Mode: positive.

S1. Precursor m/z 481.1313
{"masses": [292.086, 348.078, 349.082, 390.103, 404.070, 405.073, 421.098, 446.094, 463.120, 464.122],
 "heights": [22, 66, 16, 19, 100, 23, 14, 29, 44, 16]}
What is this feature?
Level 4: C20H14F2N10O3 | [M+H]+. Eluted at 3.1 min.
Annotated peaks: 292.086: C10H8F2N9+ | 390.103: C18H10F2N9+ | 404.070: C19H8F2N7O2+ | 421.098: C19H11F2N8O2+ | 446.094: C20H10F2N9O2+ | 463.120: C20H13F2N10O2+

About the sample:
Organism or sample type: Xerocomus spadiceus
Mass spectrometer: impact HD
Study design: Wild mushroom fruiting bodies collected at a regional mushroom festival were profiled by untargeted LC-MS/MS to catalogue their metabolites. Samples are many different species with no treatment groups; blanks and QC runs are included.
Extract: methanol
Setting: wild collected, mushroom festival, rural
Material: mushroom fruiting body tissue
Data set: Mount Pisgah Mushrooms 2019 Samples
